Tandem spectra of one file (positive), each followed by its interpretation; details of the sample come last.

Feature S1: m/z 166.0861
tall (50-100%): [120.0806 [C8H10N+ (CH2O2 lost)]]
medium (10-50%): [84.9595]
short (0-10%): [102.9701; 121.0839; 131.0490; 166.0853 [C9H12NO2+ precursor]]
Annotation: Composition C9H12NO2+; not identified further. Confidence 1.00. Eluted at 0.5 min.

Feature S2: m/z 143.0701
tall (50-100%): [111.0438 [C6H7O2+ (CH4O lost)]]
medium (10-50%): [55.0544 [C4H7+ (C3H4O3 lost)]; 62.0601; 79.0541 [C6H7+ (CH2O2 + H2O lost)]; 81.0697 [C6H9+ (CH2O3 lost)]; 83.0490 [C5H7O+ (C2H4O2 lost)]; 97.0646 [C6H9O+ (CH2O2 lost)]; 125.0230; 125.0595 [C7H9O2+ (H2O lost)]; 143.0702 [C7H11O3+ precursor]]
short (0-10%): [83.0126 [C4H3O2+ (C3H8O lost)]; 97.0283 [C5H5O2+ (C2H6O lost)]; 120.0233; 126.0911]
Annotation: Composition C7H11O3+; not identified further. Confidence 1.00. Eluted at 0.5 min.

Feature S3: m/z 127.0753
tall (50-100%): [81.0697 [C6H9+ (CH2O2 lost)]; 109.0646 [C7H9O+ (H2O lost)]]
medium (10-50%): [69.0335 [C4H5O+ (C3H6O lost)]; 79.0541 [C6H7+ (CH4O2 lost)]; 81.0334 [C5H5O+ (C2H6O lost)]; 83.0490 [C5H7O+ (C2H4O lost)]; 85.0646 [C5H9O+ (C2H2O lost)]; 109.0282; 127.0729]
short (0-10%): [57.0337; 67.0542 [C5H7+ (C2H4O2 lost)]; 82.0651; 82.0729; 110.0679]
Annotation: Composition C7H11O2+; not identified further. Confidence 1.00. Eluted at 0.6 min.

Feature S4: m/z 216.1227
tall (50-100%): [199.0961 [C10H15O4+ (NH3 lost)]]
medium (10-50%): [95.0490 [C6H7O+]; 109.1010 [C8H13+]; 135.0802 [C9H11O+ (CH7NO3 lost)]; 137.0959 [C9H13O+ (CH5NO3 lost)]; 153.0907 [C9H13O2+ (CH5NO2 lost)]; 163.0750 [C10H11O2+ (2 H2O + NH3 lost)]; 165.0907; 181.0856 [C10H13O3+ (H2O + NH3 lost)]]
short (0-10%): [67.0542 [C5H7+]; 93.0697 [C7H9+]; 107.0853 [C8H11+]; 119.0854 [C9H11+ (CH7NO4 lost)]; 201.1118]
Annotation: Composition C10H18NO4+; not identified further. Confidence 1.00. Eluted at 0.7 min.

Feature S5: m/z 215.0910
tall (50-100%): [155.0699 [C8H11O3+ (C2H4O2 lost)]]
medium (10-50%): [109.0282 [C6H5O2+]; 137.0231 [C7H5O3+ (C3H10O2 lost)]; 155.0337 [C7H7O4+ (C3H8O lost)]; 172.0965; 179.0699 [C10H11O3+ (2 H2O lost)]; 197.0805 [C10H13O4+ (H2O lost)]; 215.0911 [C10H15O5+ precursor]]
short (0-10%): [125.0231 [C6H5O3+ (C4H10O2 lost)]; 137.0595 [C8H9O2+ (C2H6O3 lost)]; 151.0751 [C9H11O2+ (CH2O2 + H2O lost)]; 165.0908; 173.0442 [C7H9O5+ (C3H6 lost)]; 199.0961]
Annotation: C10H15O5+; most likely C10H14O5 as [M+H]+. No structure assigned. Confidence 0.93. Eluted at 1.0 min.

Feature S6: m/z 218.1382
tall (50-100%): [158.1172 [C8H16NO2+ (C2H4O2 lost)]]
medium (10-50%): [112.1118 [C7H14N+]; 172.1328 [C9H18NO2+ (CH2O2 lost)]; 176.9715; 201.1126 [C10H17O4+ (NH3 lost)]; 218.1380 [C10H20NO4+ precursor]]
short (0-10%): [86.0962 [C5H12N+]; 135.0800 [C9H11O+ (CH9NO3 lost)]; 153.0905 [C9H13O2+ (CH7NO2 lost)]; 159.1207; 165.0909 [C10H13O2+ (2 H2O + NH3 lost)]; 183.1013 [C10H15O3+ (H2O + NH3 lost)]; 194.9821; 200.0994]
Annotation: Composition C10H20NO4+; not identified further. Confidence 1.00. Eluted at 1.1 min.

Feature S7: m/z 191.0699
tall (50-100%): [191.0698 [C11H11O3+ precursor]]
medium (10-50%): [121.0646 [C8H9O+ (C3H2O2 lost)]; 163.0750 [C10H11O2+ (CO lost)]]
short (0-10%): [135.0802 [C9H11O+ (C2O2 lost)]; 137.0357; 146.0595; 147.0490; 162.0678; 164.0784; 167.9765; 174.0546; 176.0463]
Annotation: Composition C11H11O3+; not identified further. Confidence 1.00. Eluted at 1.2 min.

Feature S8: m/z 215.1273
tall (50-100%): [155.0699 [C8H11O3+ (C3H8O lost)]; 165.0907 [C10H13O2+ (CH6O2 lost)]; 172.0965]
medium (10-50%): [93.0697 [C7H9+]; 109.1010 [C8H13+]; 119.0854 [C9H11+ (C2H8O4 lost)]; 125.0231; 137.0959 [C9H13O+ (C2H6O3 lost)]; 147.0802 [C10H11O+ (CH8O3 lost)]; 155.0338; 183.1013 [C10H15O3+ (CH4O lost)]; 197.0801; 197.1169 [C11H17O3+ (H2O lost)]; 215.1273 [C11H19O4+ precursor]]
Annotation: C11H19O4+; most likely C11H18O4 as [M+H]+. No structure assigned. Confidence 0.93. Eluted at 1.2 min.

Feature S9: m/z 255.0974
tall (50-100%): [165.0656 [C8H9N2O2+ (C3H6O3 lost)]; 195.0762 [C9H11N2O3+ (C2H4O2 lost)]]
medium (10-50%): [74.0963; 131.0728 [C9H9N+•]; 173.0832; 177.0656 [C9H9N2O2+ (C2H6O3 lost)]; 207.0761 [C10H11N2O3+ (CH4O2 lost)]; 237.0866 [C11H13N2O4+ (H2O lost)]]
short (0-10%): [132.0568; 160.0627; 166.0691; 202.0734; 219.0764 [C11H11N2O3+ (2 H2O lost)]; 255.0974 [C11H15N2O5+ precursor]]
Annotation: Composition C11H15N2O5+; not identified further. Confidence 1.00. Eluted at 1.2 min.

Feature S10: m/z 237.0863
tall (50-100%): [165.0655 [C8H9N2O2+ (C3H4O2 lost)]; 195.0761 [C9H11N2O3+ (C2H2O lost)]]
medium (10-50%): [131.0727 [C9H9N+•]; 173.0831; 177.0656 [C9H9N2O2+ (C2H4O2 lost)]; 207.0765 [C10H11N2O3+ (CH2O lost)]; 237.0875 [C11H13N2O4+ precursor]]
short (0-10%): [119.0727; 132.0568; 136.0390; 160.0628; 166.0692; 202.0733; 219.0770 [C11H11N2O3+ (H2O lost)]]
Annotation: Composition C11H13N2O4+; not identified further. Likely class: Benzene and substituted derivatives. Confidence 1.00. Eluted at 1.2 min.
Possible structures (probability): Corynecin I, CC(=O)NC(CO)C(O)c1ccc([N+](=O)[O-])cc1 as [M+H-H2O]+ (30%) | CC1=NC(CO)C(c2ccc([N+](=O)[O-])cc2)O1 as [M+H]+ (25%) | none of these (45%)

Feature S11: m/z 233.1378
tall (50-100%): [165.0907 [C10H13O2+ (CH8O3 lost)]]
medium (10-50%): [93.0697 [C7H9+]; 109.1010 [C8H13+]; 119.0854 [C9H11+]; 123.0802 [C8H11O+]; 137.0959 [C9H13O+ (C2H8O4 lost)]; 147.0803 [C10H11O+ (CH10O4 lost)]; 183.1013 [C10H15O3+ (CH6O2 lost)]; 197.1169 [C11H17O3+ (2 H2O lost)]; 201.1117 [C10H17O4+ (CH4O lost)]; 215.1272 [C11H19O4+ (H2O lost)]]
short (0-10%): [155.1063 [C9H15O2+ (C2H6O3 lost)]; 179.1063 [C11H15O2+ (3 H2O lost)]; 205.0854]
Annotation: C11H21O5+; most likely C11H20O5 as [M+H]+. No structure assigned. Confidence 0.98. Eluted at 1.3 min.

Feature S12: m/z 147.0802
tall (50-100%): [147.0802 [C10H11O+ precursor]]
medium (10-50%): [91.0541 [C7H7+ (C3H4O lost)]; 119.0853 [C9H11+ (CO lost)]; 129.0695 [C10H9+ (H2O lost)]]
short (0-10%): [92.0575; 103.0540 [C8H7+ (C2H4O lost)]; 105.0698 [C8H9+ (C2H2O lost)]; 107.0491 [C7H7O+ (C3H4 lost)]; 117.0696 [C9H9+ (CH2O lost)]; 118.0648; 119.0491 [C8H7O+ (C2H4 lost)]; 124.0146; 130.0283; 132.0569]
Annotation: Composition C10H11O+; not identified further. Confidence 1.00. Eluted at 1.3 min.

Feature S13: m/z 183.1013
tall (50-100%): [119.0853 [C9H11+ (CH2O2 + H2O lost)]; 123.0801 [C8H11O+ (C2H4O2 lost)]; 165.0907 [C10H13O2+ (H2O lost)]; 183.1013 [C10H15O3+ precursor]]
medium (10-50%): [79.0541 [C6H7+]; 91.0540 [C7H7+ (C3H8O3 lost)]; 93.0697 [C7H9+ (C3H6O3 lost)]; 95.0853 [C7H11+ (C3H4O3 lost)]; 109.1010 [C8H13+ (C2H2O3 lost)]; 113.9634; 123.0438 [C7H7O2+ (C3H8O lost)]; 137.0958 [C9H13O+ (CH2O2 lost)]; 139.0751 [C8H11O2+ (C2H4O lost)]; 147.0801 [C10H11O+ (2 H2O lost)]]
Annotation: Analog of Dihydroactinidiolide (CC1(C)CCCC2(C)OC(=O)C=C12); mass difference +1.9793, +O -CH2. (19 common, 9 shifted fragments) Likely C10H14O3, observed as [M+H]+. The formula is firmer than the structure. May be an in-source fragment of S11. Eluted at 1.3 min.

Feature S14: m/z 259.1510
tall (50-100%): [165.0880 [C6H9N6+ (C3H10O3 lost)]; 195.0986 [C7H11N6O+ (C2H8O2 lost)]]
medium (10-50%): [151.0724; 227.1247 [C8H15N6O2+ (CH4O lost)]]
short (0-10%): [166.0927; 228.0821; 231.0648]
Annotation: C9H19N6O3+; most likely C9H18N6O3 as [M+H]+. No structure assigned. Likely class: Triazines. Confidence 0.97. Eluted at 1.4 min.
Possible structures for C9H18N6O3 [M+H]+ (probability): COCNc1nc(NCOC)nc(NCOC)n1 (45%) | COCNc1nc(N)nc(N(COC)COC)n1 (24%) | none of these (31%)

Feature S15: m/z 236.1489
tall (50-100%): [155.1064 [C9H15O2+ (CH7NO3 lost)]]
medium (10-50%): [165.0656; 195.0765]
short (0-10%): [109.1011; 111.0803 [C7H11O+]; 131.0728; 137.0959; 156.1097; 173.0831; 177.0662; 201.1115 [C10H17O4+ (H2O + NH3 lost)]; 217.0855; 218.0882; 219.1212]
Annotation: C10H22NO5+; most likely C10H18O5 as [M+NH4]+. No structure assigned. Confidence 0.99. Eluted at 1.5 min.
Possible structures for C10H18O5 [M+NH4]+ (probability): 2-Hydroxydecanedioic acid, O=C(O)CCCCCCCC(O)C(=O)O (15%) | none of these (85%)

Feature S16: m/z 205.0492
tall (50-100%): [205.0491 [C11H9O4+ precursor]]
medium (10-50%): [119.0489 [C8H7O+ (C3H2O3 lost)]; 147.0437 [C9H7O2+ (C2H2O2 lost)]; 165.0907; 175.0387 [C10H7O3+ (CH2O lost)]; 177.0543 [C10H9O3+ (CO lost)]; 187.0750; 188.0339]
short (0-10%): [91.0541 [C7H7+]; 121.0645 [C8H9O+ (C3O3 lost)]; 145.0645; 149.0594 [C9H9O2+ (C2O2 lost)]; 159.0802; 186.1090]
Annotation: Composition C11H9O4+; not identified further. Confidence 1.00. Eluted at 1.5 min.

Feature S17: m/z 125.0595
tall (50-100%): [79.0541 [C6H7+ (CH2O2 lost)]; 125.0596 [C7H9O2+ precursor]]
medium (10-50%): [55.0545 [C4H7+ (C3H2O2 lost)]; 69.0335 [C4H5O+ (C3H4O lost)]; 69.0698 [C5H9+ (C2O2 lost)]; 81.0698 [C6H9+ (CO2 lost)]; 82.0731; 83.0490 [C5H7O+ (C2H2O lost)]; 84.9595; 95.0490 [C6H7O+ (CH2O lost)]; 96.0524; 97.0283 [C5H5O2+ (C2H4 lost)]; 97.0647 [C6H9O+ (CO lost)]; 107.0490 [C7H7O+ (H2O lost)]]
Annotation: Composition C7H9O2+; not identified further. Confidence 1.00. Eluted at 1.7 min.

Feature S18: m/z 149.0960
tall (50-100%): [93.0697 [C7H9+ (C3H4O lost)]; 149.0958 [C10H13O+ precursor]]
medium (10-50%): [73.0647 [C4H9O+ (C6H4 lost)]; 79.0541 [C6H7+ (C4H6O lost)]; 91.0541 [C7H7+ (C3H6O lost)]; 103.0540 [C8H7+ (C2H6O lost)]; 107.0489 [C7H7O+ (C3H6 lost)]; 107.0854 [C8H11+ (C2H2O lost)]; 121.0646 [C8H9O+ (C2H4 lost)]; 121.1010; 131.0853 [C10H11+ (H2O lost)]]
short (0-10%): [67.0542 [C5H7+ (C5H6O lost)]; 105.0334 [C7H5O+ (C3H8 lost)]; 131.0489]
Annotation: Composition C10H13O+; not identified further. Confidence 1.00. Eluted at 1.7 min.

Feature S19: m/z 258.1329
tall (50-100%): [62.0602 [C2H8NO+]]
medium (10-50%): [81.0698 [C6H9+]; 123.0802 [C8H11O+]; 151.0746 [C9H11O2+]; 153.0908 [C9H13O2+]; 165.0880; 184.1330 [C10H18NO2+ (C2H2O3 lost)]; 195.0986; 197.0804 [C10H13O4+ (C2H7NO lost)]; 203.0697; 212.1279 [C11H18NO3+ (CH2O2 lost)]; 231.0647; 240.1225 [C12H18NO4+ (H2O lost)]; 258.1328 [C12H20NO5+ precursor]]
Annotation: Composition C12H20NO5+; not identified further. Confidence 0.97. Eluted at 1.7 min.

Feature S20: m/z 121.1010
tall (50-100%): [93.0698 [C7H9+ (C2H4 lost)]; 121.1010]
medium (10-50%): [79.0541 [C6H7+ (C3H6 lost)]; 91.0541 [C7H7+ (C2H6 lost)]]
short (0-10%): [55.0545 [C4H7+ (C5H6 lost)]; 67.0543 [C5H7+ (C4H6 lost)]; 92.0493; 94.0730; 95.0490; 105.0698 [C8H9+ (CH4 lost)]]
Annotation: Composition C9H13+; not identified further. Confidence 1.00. Eluted at 1.7 min.

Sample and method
Sample origin: Alternaria
Acquired on: Q Exactive
Method: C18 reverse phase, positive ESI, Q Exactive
Material: fungal culture extract
Time: 3 weeks
Extract: ethyl acetate
Data set: Chemical and Genetic Fungal Diversity
